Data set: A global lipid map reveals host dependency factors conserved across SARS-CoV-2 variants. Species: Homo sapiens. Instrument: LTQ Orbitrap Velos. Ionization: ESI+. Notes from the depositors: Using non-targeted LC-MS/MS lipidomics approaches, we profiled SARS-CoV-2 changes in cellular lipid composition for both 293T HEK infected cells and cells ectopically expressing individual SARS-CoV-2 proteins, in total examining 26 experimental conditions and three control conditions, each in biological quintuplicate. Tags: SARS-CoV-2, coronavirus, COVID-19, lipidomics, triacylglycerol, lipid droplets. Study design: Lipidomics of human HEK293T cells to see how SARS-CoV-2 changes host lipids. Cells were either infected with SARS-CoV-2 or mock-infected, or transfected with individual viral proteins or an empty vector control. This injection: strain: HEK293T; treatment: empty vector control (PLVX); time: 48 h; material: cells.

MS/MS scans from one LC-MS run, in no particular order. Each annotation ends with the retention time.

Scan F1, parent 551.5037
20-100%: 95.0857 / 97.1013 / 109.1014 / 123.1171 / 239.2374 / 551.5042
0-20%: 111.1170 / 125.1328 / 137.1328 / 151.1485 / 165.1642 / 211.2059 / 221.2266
The ion is C35H67O4+. Class: Glycerolipids. Estimated probability 1.00. It comes off at 28.3 min.
Peak formulas, by exact mass: 95.0857 C7H11+ | 97.1013 C7H13+ | 109.1014 C8H13+ | 111.1170 C8H15+ | 123.1171 C9H15+ | 125.1328 C9H17+ | 137.1328 C10H17+ | 151.1485 C11H19+ | 165.1642 C12H21+ | 211.2059 C14H27O+ | 221.2266 C16H29+ | 239.2374 C16H31O+ | 551.5042 C35H67O4+ precursor

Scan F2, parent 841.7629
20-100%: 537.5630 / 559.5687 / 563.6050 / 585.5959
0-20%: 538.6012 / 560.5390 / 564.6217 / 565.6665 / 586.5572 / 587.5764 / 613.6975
Best ion formula, uncertain: C53H102NaO5+. It comes off at 29.0 min.
Peak formulas, by exact mass: 537.5630 C36H73O2+ | 585.5959 C39H78NaO+

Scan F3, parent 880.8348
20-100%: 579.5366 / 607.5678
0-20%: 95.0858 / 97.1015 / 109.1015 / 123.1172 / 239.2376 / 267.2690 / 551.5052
triacylglycerol; TG 52:0; C55H106O6; [M+NH4]+. It comes off at 29.1 min.
Peak formulas, by exact mass: 95.0858 C7H11+ | 97.1015 C7H13+ | 109.1015 C8H13+ | 123.1172 C9H15+ | 239.2376 C16H31O+ | 267.2690 C18H35O+ | 551.5052 C35H67O4+ | 579.5366 C37H71O4+ | 607.5678 C39H75O4+

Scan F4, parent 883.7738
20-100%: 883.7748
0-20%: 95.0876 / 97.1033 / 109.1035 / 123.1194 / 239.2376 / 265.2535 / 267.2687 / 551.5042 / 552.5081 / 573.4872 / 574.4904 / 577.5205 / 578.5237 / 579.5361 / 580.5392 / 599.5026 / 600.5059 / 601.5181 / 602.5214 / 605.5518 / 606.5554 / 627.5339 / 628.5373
C55H104NaO6+; most likely C55H104O6 as [M+Na]+. No structure assigned. Class: Glycerolipids. Estimated probability 0.99. It comes off at 28.7 min.
Peak formulas, by exact mass: 239.2376 C16H31O+ | 265.2535 C18H33O+ | 267.2687 C18H35O+ | 551.5042 C35H67O4+ | 573.4872 C35H66NaO4+ | 577.5205 C37H69O4+ | 579.5361 C37H71O4+ | 599.5026 C37H68NaO4+ | 601.5181 C37H70NaO4+ | 605.5518 C39H73O4+ | 627.5339 C39H72NaO4+ | 883.7748 C55H104NaO6+ precursor

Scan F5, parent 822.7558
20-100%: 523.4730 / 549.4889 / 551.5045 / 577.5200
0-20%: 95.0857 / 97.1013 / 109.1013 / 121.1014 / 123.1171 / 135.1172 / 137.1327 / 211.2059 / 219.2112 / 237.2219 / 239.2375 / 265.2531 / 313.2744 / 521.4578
triacylglycerol; TG 48:1; C51H96O6; [M+NH4]+. It comes off at 27.9 min.
Peak formulas, by exact mass: 95.0857 C7H11+ | 97.1013 C7H13+ | 109.1013 C8H13+ | 121.1014 C9H13+ | 123.1171 C9H15+ | 135.1172 C10H15+ | 137.1327 C10H17+ | 211.2059 C14H27O+ | 219.2112 C16H27+ | 237.2219 C16H29O+ | 239.2375 C16H31O+ | 265.2531 C18H33O+ | 313.2744 C19H37O3+ | 521.4578 C33H61O4+ | 523.4730 C33H63O4+ | 549.4889 C35H65O4+ | 551.5045 C35H67O4+ | 577.5200 C37H69O4+

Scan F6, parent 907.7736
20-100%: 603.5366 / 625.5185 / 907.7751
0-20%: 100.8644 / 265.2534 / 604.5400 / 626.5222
C57H104O6, [M+Na]+: TG 54:3 or an isomer (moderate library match). Sum composition; the individual chains are not resolved. (triacylglycerol). It comes off at 28.2 min.
Peak formulas, by exact mass: 265.2534 C18H33O+ | 603.5366 C39H71O4+ | 625.5185 C39H70NaO4+ | 907.7751 C57H104NaO6+ precursor

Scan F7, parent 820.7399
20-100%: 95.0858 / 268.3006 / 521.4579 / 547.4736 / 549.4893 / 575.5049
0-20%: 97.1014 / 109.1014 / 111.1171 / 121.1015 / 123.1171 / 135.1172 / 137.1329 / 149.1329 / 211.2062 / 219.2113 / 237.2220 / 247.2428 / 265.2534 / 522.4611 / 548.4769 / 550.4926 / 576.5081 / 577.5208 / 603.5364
The ion is C51H98NO6+. Class: Glycerolipids. Estimated probability 0.99. It comes off at 27.3 min.
Peak formulas, by exact mass: 95.0858 C7H11+ | 97.1014 C7H13+ | 109.1014 C8H13+ | 111.1171 C8H15+ | 121.1015 C9H13+ | 123.1171 C9H15+ | 135.1172 C10H15+ | 137.1329 C10H17+ | 149.1329 C11H17+ | 211.2062 C14H27O+ | 219.2113 C16H27+ | 237.2220 C16H29O+ | 247.2428 C18H31+ | 265.2534 C18H33O+ | 268.3006 C18H38N+ | 521.4579 C33H61O4+ | 547.4736 C35H63O4+ | 549.4893 C35H65O4+ | 575.5049 C37H67O4+ | 577.5208 C37H69O4+ | 603.5364 C39H71O4+

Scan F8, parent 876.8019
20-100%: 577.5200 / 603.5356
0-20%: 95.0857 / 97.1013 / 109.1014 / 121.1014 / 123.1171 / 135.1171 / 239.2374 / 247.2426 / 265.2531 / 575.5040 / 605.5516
[M+NH4]+ of TG 52:2, C55H102O6 (rule-based lipid annotation). It comes off at 28.3 min.
Peak formulas, by exact mass: 95.0857 C7H11+ | 97.1013 C7H13+ | 109.1014 C8H13+ | 121.1014 C9H13+ | 123.1171 C9H15+ | 135.1171 C10H15+ | 239.2374 C16H31O+ | 247.2426 C18H31+ | 265.2531 C18H33O+ | 575.5040 C37H67O4+ | 577.5200 C37H69O4+ | 603.5356 C39H71O4+ | 605.5516 C39H73O4+

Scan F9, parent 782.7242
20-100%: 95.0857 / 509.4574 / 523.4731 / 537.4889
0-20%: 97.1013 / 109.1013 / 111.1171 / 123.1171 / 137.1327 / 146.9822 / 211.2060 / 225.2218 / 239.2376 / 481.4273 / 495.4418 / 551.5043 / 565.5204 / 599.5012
Lipid: TG 45:0 (C48H92O6, [M+NH4]+). It comes off at 27.6 min.
Peak formulas, by exact mass: 95.0857 C7H11+ | 97.1013 C7H13+ | 109.1013 C8H13+ | 111.1171 C8H15+ | 123.1171 C9H15+ | 137.1327 C10H17+ | 211.2060 C14H27O+ | 225.2218 C15H29O+ | 239.2376 C16H31O+ | 481.4273 C30H57O4+ | 495.4418 C31H59O4+ | 509.4574 C32H61O4+ | 523.4731 C33H63O4+ | 537.4889 C34H65O4+ | 551.5043 C35H67O4+ | 565.5204 C36H69O4+

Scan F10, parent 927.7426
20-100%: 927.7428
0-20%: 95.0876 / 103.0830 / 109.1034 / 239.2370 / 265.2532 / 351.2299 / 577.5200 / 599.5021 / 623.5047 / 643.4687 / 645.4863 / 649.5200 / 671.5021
Best ion formula, uncertain: C59H100NaO6+. It comes off at 27.5 min.
Peak formulas, by exact mass: 239.2370 C16H31O+ | 265.2532 C18H33O+ | 351.2299 C22H32NaO2+ | 577.5200 C37H69O4+ | 599.5021 C37H68NaO4+ | 623.5047 C41H67O4+ | 645.4863 C41H66NaO4+ | 671.5021 C43H68NaO4+ | 927.7428 C59H100NaO6+ precursor

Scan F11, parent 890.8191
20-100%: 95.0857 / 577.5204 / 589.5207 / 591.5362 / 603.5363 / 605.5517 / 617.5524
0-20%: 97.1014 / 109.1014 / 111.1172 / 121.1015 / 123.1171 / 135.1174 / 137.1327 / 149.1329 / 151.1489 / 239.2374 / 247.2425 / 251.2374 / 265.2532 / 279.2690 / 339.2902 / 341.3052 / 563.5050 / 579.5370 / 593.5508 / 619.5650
Lipid: TG 53:2 (C56H104O6, [M+NH4]+). It comes off at 28.6 min.
Peak formulas, by exact mass: 95.0857 C7H11+ | 97.1014 C7H13+ | 109.1014 C8H13+ | 111.1172 C8H15+ | 121.1015 C9H13+ | 123.1171 C9H15+ | 135.1174 C10H15+ | 137.1327 C10H17+ | 149.1329 C11H17+ | 151.1489 C11H19+ | 239.2374 C16H31O+ | 247.2425 C18H31+ | 251.2374 C17H31O+ | 265.2532 C18H33O+ | 279.2690 C19H35O+ | 339.2902 C21H39O3+ | 341.3052 C21H41O3+ | 563.5050 C36H67O4+ | 577.5204 C37H69O4+ | 579.5370 C37H71O4+ | 589.5207 C38H69O4+ | 591.5362 C38H71O4+ | 593.5508 C38H73O4+ | 603.5363 C39H71O4+ | 605.5517 C39H73O4+ | 617.5524 C40H73O4+

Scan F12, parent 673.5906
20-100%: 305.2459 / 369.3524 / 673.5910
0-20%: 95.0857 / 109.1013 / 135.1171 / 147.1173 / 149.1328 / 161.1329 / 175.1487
C45H78NaO2+; most likely C45H78O2 as [M+Na]+. No structure assigned. Class: Steroids and steroid derivatives. Estimated probability 0.97. It comes off at 29.1 min.
Peak formulas, by exact mass: 95.0857 C7H11+ | 109.1013 C8H13+ | 135.1171 C10H15+ | 147.1173 C11H15+ | 149.1328 C11H17+ | 161.1329 C12H17+ | 175.1487 C13H19+ | 305.2459 C18H34NaO2+ | 369.3524 C27H45+ | 673.5910 C45H78NaO2+ precursor

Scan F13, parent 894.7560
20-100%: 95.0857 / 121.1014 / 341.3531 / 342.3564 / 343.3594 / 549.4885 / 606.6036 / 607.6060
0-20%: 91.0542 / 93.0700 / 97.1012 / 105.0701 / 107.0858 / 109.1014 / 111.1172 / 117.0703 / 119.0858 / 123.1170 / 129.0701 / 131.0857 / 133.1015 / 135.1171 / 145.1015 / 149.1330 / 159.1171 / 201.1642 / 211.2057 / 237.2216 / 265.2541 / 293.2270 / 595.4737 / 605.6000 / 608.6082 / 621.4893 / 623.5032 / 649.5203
The ion is C57H100NO6+. Class: Glycerolipids. Estimated probability 1.00. It comes off at 27.0 min.
Peak formulas, by exact mass: 91.0542 C7H7+ | 93.0700 C7H9+ | 95.0857 C7H11+ | 97.1012 C7H13+ | 105.0701 C8H9+ | 107.0858 C8H11+ | 109.1014 C8H13+ | 111.1172 C8H15+ | 117.0703 C9H9+ | 119.0858 C9H11+ | 121.1014 C9H13+ | 123.1170 C9H15+ | 129.0701 C10H9+ | 131.0857 C10H11+ | 133.1015 C10H13+ | 135.1171 C10H15+ | 145.1015 C11H13+ | 149.1330 C11H17+ | 159.1171 C12H15+ | 201.1642 C15H21+ | 211.2057 C14H27O+ | 237.2216 C16H29O+ | 265.2541 C18H33O+ | 293.2270 C22H29+ | 549.4885 C35H65O4+ | 595.4737 C39H63O4+ | 607.6060 C43H77N+• | 621.4893 C41H65O4+ | 623.5032 C41H67O4+ | 649.5203 C43H69O4+

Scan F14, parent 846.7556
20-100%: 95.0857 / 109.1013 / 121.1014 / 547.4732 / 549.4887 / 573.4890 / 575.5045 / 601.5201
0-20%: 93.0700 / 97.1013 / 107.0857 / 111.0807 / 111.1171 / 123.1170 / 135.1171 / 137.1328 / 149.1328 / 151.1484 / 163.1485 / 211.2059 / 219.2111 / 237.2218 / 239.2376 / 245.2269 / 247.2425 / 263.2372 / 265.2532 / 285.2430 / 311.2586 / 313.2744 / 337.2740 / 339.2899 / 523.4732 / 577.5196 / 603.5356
Level 3: TG 50:3 | C53H96O6 | [M+NH4]+. Only the total of carbons and double bonds is known. It comes off at 27.5 min.
Peak formulas, by exact mass: 93.0700 C7H9+ | 95.0857 C7H11+ | 97.1013 C7H13+ | 107.0857 C8H11+ | 109.1013 C8H13+ | 111.0807 C7H11O+ | 111.1171 C8H15+ | 121.1014 C9H13+ | 123.1170 C9H15+ | 135.1171 C10H15+ | 137.1328 C10H17+ | 149.1328 C11H17+ | 151.1484 C11H19+ | 163.1485 C12H19+ | 211.2059 C14H27O+ | 219.2111 C16H27+ | 237.2218 C16H29O+ | 239.2376 C16H31O+ | 245.2269 C18H29+ | 247.2425 C18H31+ | 263.2372 C18H31O+ | 265.2532 C18H33O+ | 285.2430 C17H33O3+ | 311.2586 C19H35O3+ | 313.2744 C19H37O3+ | 337.2740 C21H37O3+ | 339.2899 C21H39O3+ | 523.4732 C33H63O4+ | 547.4732 C35H63O4+ | 549.4887 C35H65O4+ | 573.4890 C37H65O4+ | 575.5045 C37H67O4+ | 577.5196 C37H69O4+ | 601.5201 C39H69O4+ | 603.5356 C39H71O4+

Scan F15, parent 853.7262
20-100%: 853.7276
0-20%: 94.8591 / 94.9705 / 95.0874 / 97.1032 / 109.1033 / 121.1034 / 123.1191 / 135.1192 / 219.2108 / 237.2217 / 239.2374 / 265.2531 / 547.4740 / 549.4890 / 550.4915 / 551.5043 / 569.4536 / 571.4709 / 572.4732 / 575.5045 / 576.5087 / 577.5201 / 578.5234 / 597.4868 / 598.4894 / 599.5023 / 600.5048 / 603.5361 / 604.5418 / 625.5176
Best ion formula, uncertain: C53H98NaO6+. It comes off at 27.8 min.
Peak formulas, by exact mass: 219.2108 C16H27+ | 237.2217 C16H29O+ | 239.2374 C16H31O+ | 265.2531 C18H33O+ | 547.4740 C35H63O4+ | 549.4890 C35H65O4+ | 551.5043 C35H67O4+ | 571.4709 C35H64NaO4+ | 575.5045 C37H67O4+ | 577.5201 C37H69O4+ | 597.4868 C37H66NaO4+ | 599.5023 C37H68NaO4+ | 603.5361 C39H71O4+ | 625.5176 C39H70NaO4+ | 853.7276 C53H98NaO6+ precursor

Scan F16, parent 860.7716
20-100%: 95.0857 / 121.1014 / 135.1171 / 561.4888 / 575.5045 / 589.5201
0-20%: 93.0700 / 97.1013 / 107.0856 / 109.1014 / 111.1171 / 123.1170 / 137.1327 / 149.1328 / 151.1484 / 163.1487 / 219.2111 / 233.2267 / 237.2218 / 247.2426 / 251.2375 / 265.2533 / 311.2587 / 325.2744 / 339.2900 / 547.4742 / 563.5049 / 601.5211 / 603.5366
Lipid: TG 51:3 (C54H98O6, [M+NH4]+). It comes off at 27.6 min.
Peak formulas, by exact mass: 93.0700 C7H9+ | 95.0857 C7H11+ | 97.1013 C7H13+ | 107.0856 C8H11+ | 109.1014 C8H13+ | 111.1171 C8H15+ | 121.1014 C9H13+ | 123.1170 C9H15+ | 135.1171 C10H15+ | 137.1327 C10H17+ | 149.1328 C11H17+ | 151.1484 C11H19+ | 163.1487 C12H19+ | 219.2111 C16H27+ | 233.2267 C17H29+ | 237.2218 C16H29O+ | 247.2426 C18H31+ | 251.2375 C17H31O+ | 265.2533 C18H33O+ | 311.2587 C19H35O3+ | 325.2744 C20H37O3+ | 339.2900 C21H39O3+ | 547.4742 C35H63O4+ | 561.4888 C36H65O4+ | 563.5049 C36H67O4+ | 575.5045 C37H67O4+ | 589.5201 C38H69O4+ | 601.5211 C39H69O4+ | 603.5366 C39H71O4+

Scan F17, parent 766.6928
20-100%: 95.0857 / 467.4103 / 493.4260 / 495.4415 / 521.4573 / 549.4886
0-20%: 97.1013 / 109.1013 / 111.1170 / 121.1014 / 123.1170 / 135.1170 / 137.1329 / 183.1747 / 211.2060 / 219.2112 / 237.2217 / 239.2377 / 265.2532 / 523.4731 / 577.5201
Lipid: TG 44:1 (C47H88O6, [M+NH4]+). It comes off at 26.7 min.
Peak formulas, by exact mass: 95.0857 C7H11+ | 97.1013 C7H13+ | 109.1013 C8H13+ | 111.1170 C8H15+ | 121.1014 C9H13+ | 123.1170 C9H15+ | 135.1170 C10H15+ | 137.1329 C10H17+ | 183.1747 C12H23O+ | 211.2060 C14H27O+ | 219.2112 C16H27+ | 237.2217 C16H29O+ | 239.2377 C16H31O+ | 265.2532 C18H33O+ | 467.4103 C29H55O4+ | 493.4260 C31H57O4+ | 495.4415 C31H59O4+ | 521.4573 C33H61O4+ | 523.4731 C33H63O4+ | 549.4886 C35H65O4+ | 577.5201 C37H69O4+

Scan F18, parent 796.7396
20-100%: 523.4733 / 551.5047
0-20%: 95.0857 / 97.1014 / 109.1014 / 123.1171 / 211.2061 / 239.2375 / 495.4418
Level 3: TG 46:0 | C49H94O6 | [M+NH4]+. It comes off at 27.8 min.
Peak formulas, by exact mass: 95.0857 C7H11+ | 97.1014 C7H13+ | 109.1014 C8H13+ | 123.1171 C9H15+ | 211.2061 C14H27O+ | 239.2375 C16H31O+ | 495.4418 C31H59O4+ | 523.4733 C33H63O4+ | 551.5047 C35H67O4+
